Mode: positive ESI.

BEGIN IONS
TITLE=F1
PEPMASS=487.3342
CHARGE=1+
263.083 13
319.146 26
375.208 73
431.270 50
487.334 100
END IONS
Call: C30H48O3P+; most likely C30H47O3P as [M+H]+. No structure assigned. (p = 0.98). Observed at 5.0 min.
Peaks: 487.334 precursor; 431.270 C26H40O3P+ loss of C4H8; 375.208 C22H32O3P+; 319.146 C18H24O3P+; 263.083 C14H16O3P+
Candidates for C30H47O3P [M+H]+, with the chance of each: CCP(=O)(Oc1ccc(C(C)(C)C)cc1C(C)(C)C)Oc1ccc(C(C)(C)C)cc1C(C)(C)C (in silico): 0.08; bis(2,4-ditert-butyl-6-methylphenyl) hydrogen phosphite, Cc1cc(C(C)(C)C)cc(C(C)(C)C)c1OP(O)Oc1c(C)cc(C(C)(C)C)cc1C(C)(C)C: 0.06; bis(2,4-ditert-butylphenyl) ethyl phosphite, CCOP(Oc1ccc(C(C)(C)C)cc1C(C)(C)C)Oc1ccc(C(C)(C)C)cc1C(C)(C)C: 0.04; bis(2,6-ditert-butyl-4-methylphenyl) hydrogen phosphite, Cc1cc(C(C)(C)C)c(OP(O)Oc2c(C(C)(C)C)cc(C)cc2C(C)(C)C)c(C(C)(C)C)c1: 0.04; other: 0.78

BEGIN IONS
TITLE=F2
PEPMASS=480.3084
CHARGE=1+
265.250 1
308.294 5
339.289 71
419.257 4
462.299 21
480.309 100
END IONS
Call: LPE 18:1, C23H46NO7P, [M+H]+; lysophosphatidylethanolamine by its class-specific fragments. Observed at 1.8 min.
Peaks: 480.309 precursor; 462.299 C23H45NO6P+ loss of H2O; 419.257 C21H40O6P+ loss of C2H7NO; 339.289 C21H39O3+; 308.294 C20H38NO+

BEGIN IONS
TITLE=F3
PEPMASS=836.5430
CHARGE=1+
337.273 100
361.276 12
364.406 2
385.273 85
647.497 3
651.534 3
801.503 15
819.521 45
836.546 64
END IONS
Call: C46H79NO10P+; most likely C46H75O10P as [M+NH4]+. No structure assigned. (p = 0.99). Observed at 4.7 min.
Peaks: 836.546 precursor; 819.521 C46H76O10P+ loss of NH3; 801.503 C46H74O9P+ loss of H2O + NH3; 337.273 C21H37O3+

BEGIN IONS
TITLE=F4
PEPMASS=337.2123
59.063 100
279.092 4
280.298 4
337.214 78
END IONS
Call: No confident match or formula. Observed at 2.4 min.

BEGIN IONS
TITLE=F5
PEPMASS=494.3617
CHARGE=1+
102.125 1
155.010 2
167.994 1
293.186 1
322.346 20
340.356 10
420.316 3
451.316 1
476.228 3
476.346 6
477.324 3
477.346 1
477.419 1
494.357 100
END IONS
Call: [M+H]+ of C25H52NO6P. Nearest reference: LPE O-20:1; the fit is partial. Observed at 3.9 min.
Peaks: 494.357 precursor; 476.346 C25H51NO5P+ loss of H2O; 322.346 C22H44N+; 155.010 C3H8O5P+

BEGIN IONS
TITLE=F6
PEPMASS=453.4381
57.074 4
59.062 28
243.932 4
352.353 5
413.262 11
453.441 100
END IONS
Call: Unassigned. Observed at 3.8 min.

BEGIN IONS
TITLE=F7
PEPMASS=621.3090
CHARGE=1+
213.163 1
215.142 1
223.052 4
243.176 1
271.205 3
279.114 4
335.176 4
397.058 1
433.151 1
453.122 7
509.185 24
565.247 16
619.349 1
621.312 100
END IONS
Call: C33H51O7P2+; most likely C33H50O7P2 as [M+H]+. No structure assigned. (p = 0.93). Observed at 4.7 min.
Peaks: 621.312 precursor; 565.247 C29H43O7P2+ loss of C4H8; 509.185 C25H35O7P2+; 453.122 C21H27O7P2+; 433.151 C19H31O7P2+; 397.058 C17H19O7P2+; 279.114 C15H20O3P+; 271.205 C19H27O+; 223.052 C11H12O3P+; 215.142 C15H19O+
Candidates for C33H50O7P2 [M+H]+, with the chance of each: CC(C)(C)c1ccc(OP2OCC3(CO2)COP(=O)(Oc2ccc(C(C)(C)C)cc2C(C)(C)C)OC3)c(C(C)(C)C)c1: 0.30; CC(C)(C)c1ccc(OP2(=O)OCC3(CO2)COP(=O)(c2ccc(C(C)(C)C)cc2C(C)(C)C)OC3)c(C(C)(C)C)c1 (in silico): 0.04; other: 0.66

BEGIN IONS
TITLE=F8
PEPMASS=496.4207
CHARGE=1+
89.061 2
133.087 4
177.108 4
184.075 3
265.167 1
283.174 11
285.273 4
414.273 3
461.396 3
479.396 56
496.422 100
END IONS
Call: C26H58NO7+; most likely C26H54O7 as [M+NH4]+. No structure assigned. (p = 0.93). Observed at 2.6 min.
Peaks: 496.422 precursor; 479.396 C26H55O7+ loss of NH3; 283.174 C12H27O7+
Candidates for C26H54O7 [M+NH4]+, with the chance of each: 3,6,9,12,15,18-Hexaoxadotriacontan-1-ol, CCCCCCCCCCCCCCOCCOCCOCCOCCOCCOCCO: 0.30; CCCCCCCCCCCCC(C)OCCOCCOCCOCCOCCOCCO (in silico): 0.07; other: 0.63

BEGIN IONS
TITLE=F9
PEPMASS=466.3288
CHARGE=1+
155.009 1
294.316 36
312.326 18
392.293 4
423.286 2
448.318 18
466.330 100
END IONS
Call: C23H49NO6P+; most likely C23H48NO6P as [M+H]+. No structure assigned. (p = 0.98). Observed at 2.9 min.
Peaks: 466.330 precursor; 448.318 C23H47NO5P+ loss of H2O; 423.286 C21H44O6P+ loss of C2H5N; 392.293 C20H43NO4P+ loss of C3H6O2; 312.326 C20H42NO+; 294.316 C20H40N+

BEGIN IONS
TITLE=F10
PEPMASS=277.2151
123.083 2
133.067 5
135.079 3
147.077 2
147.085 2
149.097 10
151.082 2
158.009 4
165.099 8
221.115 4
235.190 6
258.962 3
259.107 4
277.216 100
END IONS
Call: Unknown. Observed at 2.3 min.

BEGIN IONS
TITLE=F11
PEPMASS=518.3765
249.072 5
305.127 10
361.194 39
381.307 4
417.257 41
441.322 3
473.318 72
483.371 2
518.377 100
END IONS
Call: No confident match or formula. Observed at 4.7 min.

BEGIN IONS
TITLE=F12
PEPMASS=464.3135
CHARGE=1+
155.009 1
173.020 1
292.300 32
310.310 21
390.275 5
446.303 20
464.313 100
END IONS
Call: Lipid LPE O-18:2 (C23H46NO6P, [M+H]+); chains and positions are not fixed. (p = 0.95). Observed at 2.2 min.
Peaks: 464.313 precursor; 446.303 C23H45NO5P+ loss of H2O; 390.275 C20H41NO4P+ loss of C3H6O2; 310.310 C20H40NO+; 292.300 C20H38N+

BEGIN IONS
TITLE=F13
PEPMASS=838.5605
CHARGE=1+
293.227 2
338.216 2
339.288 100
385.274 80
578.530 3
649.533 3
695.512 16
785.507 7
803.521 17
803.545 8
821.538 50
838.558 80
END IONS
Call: Ion formula probably C46H81NO10P+. Observed at 5.2 min.
Peaks: 838.558 precursor; 803.521 C46H76O9P+ loss of H2O + NH3; 785.507 C46H74O8P+ loss of 2 H2O + NH3; 385.274 C25H37O3+; 339.288 C21H39O3+

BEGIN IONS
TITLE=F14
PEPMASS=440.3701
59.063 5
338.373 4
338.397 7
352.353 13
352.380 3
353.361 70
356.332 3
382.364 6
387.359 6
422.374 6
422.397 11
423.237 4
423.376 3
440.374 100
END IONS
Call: Unknown. Observed at 4.8 min.

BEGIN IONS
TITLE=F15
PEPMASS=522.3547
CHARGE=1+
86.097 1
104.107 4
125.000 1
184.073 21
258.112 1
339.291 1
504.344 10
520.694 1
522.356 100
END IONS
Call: LPC 18:1, C26H52NO7P, [M+H]+; lysophosphatidylcholine by its class-specific fragments. Observed at 1.8 min.
Peaks: 522.356 precursor; 504.344 C26H51NO6P+ loss of H2O; 184.073 C5H15NO4P+; 125.000 C2H6O4P+; 104.107 C5H14NO+

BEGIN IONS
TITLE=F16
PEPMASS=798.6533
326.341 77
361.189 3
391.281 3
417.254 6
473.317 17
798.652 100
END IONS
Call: No annotation. Observed at 4.6 min.

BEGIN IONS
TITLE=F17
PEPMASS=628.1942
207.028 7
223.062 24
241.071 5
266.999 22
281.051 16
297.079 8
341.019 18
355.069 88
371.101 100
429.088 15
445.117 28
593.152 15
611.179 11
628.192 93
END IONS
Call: Not annotated. Observed at 3.9 min.

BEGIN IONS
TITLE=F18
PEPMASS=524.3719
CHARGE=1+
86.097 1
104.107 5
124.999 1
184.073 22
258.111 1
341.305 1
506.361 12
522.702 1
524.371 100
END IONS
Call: Level 3: LPC 18:0 | C26H54NO7P | [M+H]+. Observed at 2.4 min.
Peaks: 524.371 precursor; 506.361 C26H53NO6P+ loss of H2O; 341.305 C21H41O3+; 184.073 C5H15NO4P+; 124.999 C2H6O4P+; 104.107 C5H14NO+

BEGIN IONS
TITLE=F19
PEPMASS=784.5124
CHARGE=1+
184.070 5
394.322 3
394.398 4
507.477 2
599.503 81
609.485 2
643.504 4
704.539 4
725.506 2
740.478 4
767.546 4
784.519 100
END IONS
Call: Level 3: PS 36:4 | C42H74NO10P | [M+H]+. Observed at 5.2 min.
Peaks: 784.519 precursor; 643.504 C37H72O6P+; 599.503 C39H67O4+

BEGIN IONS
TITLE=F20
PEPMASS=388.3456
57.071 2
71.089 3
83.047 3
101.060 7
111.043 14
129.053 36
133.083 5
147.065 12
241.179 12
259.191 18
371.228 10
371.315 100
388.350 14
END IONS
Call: Unknown. Observed at 3.4 min.

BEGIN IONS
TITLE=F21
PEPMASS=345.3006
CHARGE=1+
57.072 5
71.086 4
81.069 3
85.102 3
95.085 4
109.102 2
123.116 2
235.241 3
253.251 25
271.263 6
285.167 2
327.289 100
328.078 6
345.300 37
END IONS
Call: Ion formula C20H41O4+; adduct and structure open. (p = 1.00). Observed at 3.2 min.
Peaks: 345.300 precursor; 327.289 C20H39O3+ loss of H2O; 271.263 C17H35O2+ loss of C3H6O2; 253.251 C17H33O+ loss of C3H8O3

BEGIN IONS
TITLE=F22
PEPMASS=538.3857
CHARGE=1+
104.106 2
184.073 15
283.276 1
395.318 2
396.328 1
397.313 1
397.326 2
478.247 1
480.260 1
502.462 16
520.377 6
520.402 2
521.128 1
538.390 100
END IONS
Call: Lipid: LPC 19:0 (C27H56NO7P, [M+H]+). Observed at 2.7 min.
Peaks: 538.390 precursor; 520.377 C27H55NO6P+ loss of H2O; 184.073 C5H15NO4P+

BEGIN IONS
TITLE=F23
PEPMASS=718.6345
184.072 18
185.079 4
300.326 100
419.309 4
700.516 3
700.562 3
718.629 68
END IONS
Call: No annotation. Observed at 5.0 min.

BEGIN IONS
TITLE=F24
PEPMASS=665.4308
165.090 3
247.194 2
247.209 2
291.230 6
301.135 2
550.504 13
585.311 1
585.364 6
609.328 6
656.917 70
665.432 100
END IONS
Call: Unassigned. Observed at 3.1 min.

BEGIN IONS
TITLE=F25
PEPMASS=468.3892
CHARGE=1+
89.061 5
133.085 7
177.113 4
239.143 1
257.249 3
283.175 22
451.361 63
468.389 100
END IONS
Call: C24H54NO7+; most likely C24H50O7 as [M+NH4]+. No structure assigned. (p = 0.95). Observed at 1.8 min.
Peaks: 468.389 precursor; 451.361 C24H51O7+ loss of NH3; 283.175 C12H27O7+
Candidates for C24H50O7 [M+NH4]+, with the chance of each: Hexaethylene glycol monododecyl ether, CCCCCCCCCCCCOCCOCCOCCOCCOCCOCCO: 0.45; CCCCCCCCCCC(C)OCCOCCOCCOCCOCCOCCO (in silico): 0.04; CCCCCCCC(CCCC)OCCOCCOCCOCCOCCOCCO: 0.03; other: 0.48

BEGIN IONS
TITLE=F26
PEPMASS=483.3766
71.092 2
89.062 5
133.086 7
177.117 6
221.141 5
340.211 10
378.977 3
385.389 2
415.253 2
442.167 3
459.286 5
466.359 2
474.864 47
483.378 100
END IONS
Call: Unknown. Observed at 3.9 min.

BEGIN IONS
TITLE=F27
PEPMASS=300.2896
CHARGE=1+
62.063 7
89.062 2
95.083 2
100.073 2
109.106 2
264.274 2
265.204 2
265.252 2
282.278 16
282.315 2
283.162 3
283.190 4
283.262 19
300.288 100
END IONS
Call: Ion formula C18H38NO2+; adduct and structure open. (p = 1.00). Observed at 2.3 min.
Peaks: 300.288 precursor; 283.262 C18H35O2+ loss of NH3; 282.278 C18H36NO+ loss of H2O; 265.252 C18H33O+ loss of H2O + NH3
Candidates for C18H37NO2 [M+H]+, with the chance of each: Palmitoylethanolamide, CCCCCCCCCCCCCCCC(=O)NCCO: 0.10; other: 0.90

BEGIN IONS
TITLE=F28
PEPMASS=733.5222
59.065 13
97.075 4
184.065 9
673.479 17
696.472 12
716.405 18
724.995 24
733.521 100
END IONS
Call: No confident match or formula. Observed at 2.6 min.

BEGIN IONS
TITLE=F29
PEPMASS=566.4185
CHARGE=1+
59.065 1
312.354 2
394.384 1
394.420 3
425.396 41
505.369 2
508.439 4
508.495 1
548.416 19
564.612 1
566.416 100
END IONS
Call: Level 3: LPE 24:0 | C29H60NO7P | [M+H]+. Observed at 5.2 min.
Peaks: 566.416 precursor; 425.396 C27H53O3+

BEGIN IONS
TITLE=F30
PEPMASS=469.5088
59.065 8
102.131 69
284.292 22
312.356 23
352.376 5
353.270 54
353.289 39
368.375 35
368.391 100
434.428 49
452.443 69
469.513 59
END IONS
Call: No confident match or formula. Observed at 5.3 min.

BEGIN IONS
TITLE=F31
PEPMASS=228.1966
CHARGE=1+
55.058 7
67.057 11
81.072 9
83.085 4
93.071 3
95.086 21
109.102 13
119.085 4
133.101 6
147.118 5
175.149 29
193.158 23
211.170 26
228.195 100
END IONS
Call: Ion formula C13H26NO2+; adduct and structure open. (p = 1.00). Observed at 3.3 min.
Peaks: 228.195 precursor; 211.170 C13H23O2+ loss of NH3; 193.158 C13H21O+ loss of H2O + NH3; 175.149 C13H19+ loss of 2 H2O + NH3; 133.101 C10H13+ loss of C3H13NO2; 119.085 C9H11+; 109.102 C8H13+; 83.085 C6H11+

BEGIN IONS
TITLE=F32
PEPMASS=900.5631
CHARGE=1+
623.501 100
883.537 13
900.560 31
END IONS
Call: Fragments are those of a phosphatidylinositol. Mass fits PI 38:6, C47H79O13P, as [M+NH4]+. Sum composition; the individual chains are not resolved. Observed at 5.2 min.
Peaks: 900.560 precursor; 883.537 C47H80O13P+ loss of NH3

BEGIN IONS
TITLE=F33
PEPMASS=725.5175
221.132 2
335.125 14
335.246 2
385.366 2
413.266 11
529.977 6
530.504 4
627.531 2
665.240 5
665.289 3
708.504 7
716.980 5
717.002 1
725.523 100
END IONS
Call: No confident match or formula. Observed at 3.4 min.

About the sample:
Organism or sample type: Mus musculus
Strain: C57BL/6
Treatment: high-fat diet
Time: 16 weeks of age
Material: dorsal root ganglia
Study: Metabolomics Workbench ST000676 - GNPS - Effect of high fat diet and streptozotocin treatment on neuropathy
